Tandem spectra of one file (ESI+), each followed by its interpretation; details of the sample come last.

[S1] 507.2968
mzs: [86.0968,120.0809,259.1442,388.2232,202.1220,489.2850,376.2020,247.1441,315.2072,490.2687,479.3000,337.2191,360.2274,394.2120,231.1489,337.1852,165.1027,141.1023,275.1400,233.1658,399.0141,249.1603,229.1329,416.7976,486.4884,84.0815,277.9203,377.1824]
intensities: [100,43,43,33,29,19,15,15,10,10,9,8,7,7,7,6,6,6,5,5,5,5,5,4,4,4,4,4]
ann: ["C5H12N+","C8H10N+","C15H19N2O2+","C21H30N3O4+","C13H16NO+","C29H37N4O3+ loss of H2O","C23H26N3O2+","C14H19N2O2+","C19H27N2O2+","C29H36N3O4+ loss of NH3","C28H39N4O3+ loss of CO",null,"C20H30N3O3+","C23H28N3O3+","C14H19N2O+",null,"C9H13N2O+","C7H13N2O+","C15H19N2O3+","C14H21N2O+",null,"C14H21N2O2+","C14H17N2O+",null,null,"C5H10N+",null,null]
Annotation: Likely formula C29H38N4O4 ([M+H]+, ion C29H39N4O4+). Likely class: Carboxylic acids and derivatives. RT 320 s.
Chance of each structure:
  0.06 CCC(C)C1NC(=O)C(NC(=O)C(N)Cc2ccccc2)C(C(C)C)Oc2ccc(cc2)C=CNC1=O as [M+H]+ (in silico)
  0.04 CC(C)CC1NC(=O)C(NC(=O)C(N)Cc2ccccc2)C(C(C)C)Oc2ccc(cc2)C(O)CNC1=O as [M+H-H2O]+
  0.90 none of these

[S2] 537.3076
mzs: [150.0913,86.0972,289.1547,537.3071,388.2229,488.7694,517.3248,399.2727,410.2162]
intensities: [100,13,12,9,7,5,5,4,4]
ann: ["C9H12NO+","C5H12N+","C16H21N2O3+","C30H41N4O5+ precursor","C21H30N3O4+",null,null,null,null]
Annotation: Likely formula C30H40N4O5 ([M+H]+, ion C30H41N4O5+). RT 321 s.
Chance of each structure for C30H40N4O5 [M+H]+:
  0.13 CNC(Cc1ccc(O)cc1)C(=O)NC1C(=O)NC(CC(C)C)C(=O)NC=Cc2ccc(cc2)OC1C(C)C (in silico)
  0.87 none of these

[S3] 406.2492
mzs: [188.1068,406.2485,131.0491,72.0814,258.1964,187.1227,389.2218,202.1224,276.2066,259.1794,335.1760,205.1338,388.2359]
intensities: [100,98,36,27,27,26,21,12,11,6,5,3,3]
ann: ["C12H14NO+","C25H32N3O2+ precursor","C9H7O+","C4H10N+","C16H24N3+","C12H15N2+","C25H29N2O2+ loss of NH3","C13H16NO+","C16H26N3O+","C16H23N2O+","C21H23N2O2+ loss of C4H9N",null,null]
Annotation: Likely formula C25H31N3O2 ([M+H]+, ion C25H32N3O2+). RT 325 s.
Chance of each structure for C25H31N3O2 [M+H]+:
  0.26 Maytenine, O=C(C=Cc1ccccc1)NCCCCNCCCNC(=O)C=Cc1ccccc1
  0.07 NCCCCN(CCCNC(=O)C=Cc1ccccc1)C(=O)C=Cc1ccccc1 (in silico)
  0.67 none of these

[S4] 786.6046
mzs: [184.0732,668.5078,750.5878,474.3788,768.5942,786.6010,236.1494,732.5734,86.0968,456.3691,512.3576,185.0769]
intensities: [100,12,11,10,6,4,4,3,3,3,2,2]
ann: ["C5H15NO4P+",null,null,null,"C44H83NO7P+ loss of H2O","C44H85NO8P+ precursor","C10H22NO5+",null,null,null,null,null]
Annotation: Lipid: PC 36:2 (C44H84NO8P, [M+H]+). RT 485 s.

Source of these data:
Species: Aglaonema commutatum
Instrument: Orbitrap Fusion
Study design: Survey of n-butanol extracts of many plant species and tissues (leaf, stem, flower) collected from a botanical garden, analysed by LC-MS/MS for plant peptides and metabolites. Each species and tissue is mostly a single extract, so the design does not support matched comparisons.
Material: stem
Setting: botanical garden, adult live plants
Study: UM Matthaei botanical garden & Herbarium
